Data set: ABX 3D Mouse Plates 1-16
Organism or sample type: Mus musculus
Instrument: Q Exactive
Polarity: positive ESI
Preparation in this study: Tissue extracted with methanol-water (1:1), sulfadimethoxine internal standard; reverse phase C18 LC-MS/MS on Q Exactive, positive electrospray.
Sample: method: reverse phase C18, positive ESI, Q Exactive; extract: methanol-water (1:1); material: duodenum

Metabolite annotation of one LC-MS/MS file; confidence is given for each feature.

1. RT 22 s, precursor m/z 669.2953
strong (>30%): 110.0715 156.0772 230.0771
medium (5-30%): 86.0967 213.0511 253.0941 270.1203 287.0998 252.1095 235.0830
Ion C26H41N10O11+, likely [M+H]+ of C26H40N10O11; structure open. (p = 0.98).
Annotated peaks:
  86.0967: C5H12N+
  110.0715: C5H8N3+
  156.0772: C6H10N3O2+
  213.0511: C8H9N2O5+
  230.0771: C8H12N3O5+
  235.0830: C10H11N4O3+
  252.1095: C10H14N5O3+

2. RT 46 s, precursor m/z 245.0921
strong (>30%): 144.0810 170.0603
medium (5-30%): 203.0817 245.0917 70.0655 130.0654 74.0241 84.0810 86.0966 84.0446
Composition C13H13N2O3+; not identified further. This ion alone may not settle the call. (p = 0.97).
Annotated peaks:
  70.0655: C4H8N+ (C9H5NO3 lost)
  74.0241: C2H4NO2+ (C11H9NO lost)
  84.0446: C4H6NO+ (C9H7NO2 lost)
  130.0654: C9H8N+ (C4H5NO3 lost)
  144.0810: C10H10N+ (C3H3NO3 lost)
  170.0603: C11H8NO+ (C2H5NO2 lost)
  203.0817: C11H11N2O2+ (C2H2O lost)
  245.0917: C13H13N2O3+ precursor

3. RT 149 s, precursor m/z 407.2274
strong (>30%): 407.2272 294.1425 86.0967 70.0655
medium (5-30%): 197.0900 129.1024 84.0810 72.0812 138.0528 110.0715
Ion C18H32N4NaO5+, likely [M+Na]+ of C18H32N4O5; structure open. (p = 0.97).
Annotated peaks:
  70.0655: C4H8N+
  72.0812: C4H10N+
  84.0810: C5H10N+
  86.0967: C5H12N+
  110.0715: C5H8N3+
  138.0528: C5H9NNaO2+
  197.0900: C7H14N2NaO3+
  294.1425: C12H21N3NaO4+ (C6H11NO lost)
  407.2272: C18H32N4NaO5+ precursor

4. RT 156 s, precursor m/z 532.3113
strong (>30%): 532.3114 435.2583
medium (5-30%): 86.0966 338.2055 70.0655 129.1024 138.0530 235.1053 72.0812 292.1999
Ion C25H43N5NaO6+, likely [M+Na]+ of C25H43N5O6; structure open. (p = 0.99).
Annotated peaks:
  70.0655: C4H8N+
  72.0812: C4H10N+
  86.0966: C5H12N+
  138.0530: C5H9NNaO2+
  235.1053: C10H16N2NaO3+
  292.1999: C14H27N3NaO2+
  338.2055: C15H29N3NaO4+ (C10H14N2O2 lost)
  435.2583: C20H36N4NaO5+ (C5H7NO lost)
  532.3114: C25H43N5NaO6+ precursor

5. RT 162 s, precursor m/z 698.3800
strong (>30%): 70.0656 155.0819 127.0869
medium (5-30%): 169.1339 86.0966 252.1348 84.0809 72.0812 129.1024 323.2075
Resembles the [M+H]+ spectrum of Gplgiagq (CCC(C)C(NC(=O)CNC(=O)C(CC(C)C)NC(=O)C1CCCN1C(=O)CN)C(=O)NC(C)C(=O)NCC(=O)NC(CCC(N)=O)C(=O)O, m/z 712.3988); the precursor differs by -CH2. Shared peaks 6, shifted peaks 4. So [M+H]+ of C30H51N9O10. The scaffold is a hypothesis.
Annotated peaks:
  70.0656: C4H8N+
  72.0812: C4H10N+
  84.0809: C5H10N+
  86.0966: C5H12N+
  127.0869: C6H11N2O+
  155.0819: C7H11N2O2+
  169.1339: C9H17N2O+

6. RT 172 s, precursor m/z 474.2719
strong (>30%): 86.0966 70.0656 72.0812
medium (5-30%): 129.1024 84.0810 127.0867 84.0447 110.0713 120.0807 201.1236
Composition C24H36N5O5+; not identified further. This ion alone may not settle the call. (p = 0.93).
Annotated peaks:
  70.0656: C4H8N+
  72.0812: C4H10N+
  84.0447: C4H6NO+
  84.0810: C5H10N+
  86.0966: C5H12N+
  110.0713: C5H8N3+
  120.0807: C8H10N+
  127.0867: C6H11N2O+
  201.1236: C9H17N2O3+

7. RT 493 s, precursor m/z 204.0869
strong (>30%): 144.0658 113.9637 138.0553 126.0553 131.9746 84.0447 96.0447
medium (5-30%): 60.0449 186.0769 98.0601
Composition C8H14NO5+; not identified further. (p = 1.00).
Annotated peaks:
  60.0449: C2H6NO+ (C6H8O4 lost)
  84.0447: C4H6NO+ (C4H8O4 lost)
  96.0447: C5H6NO+ (C3H8O4 lost)
  98.0601: C5H8NO+ (C3H6O4 lost)
  126.0553: C6H8NO2+ (C2H6O3 lost)
  138.0553: C7H8NO2+ (CH6O3 lost)
  144.0658: C6H10NO3+ (C2H4O2 lost)
  186.0769: C8H12NO4+ (H2O lost)
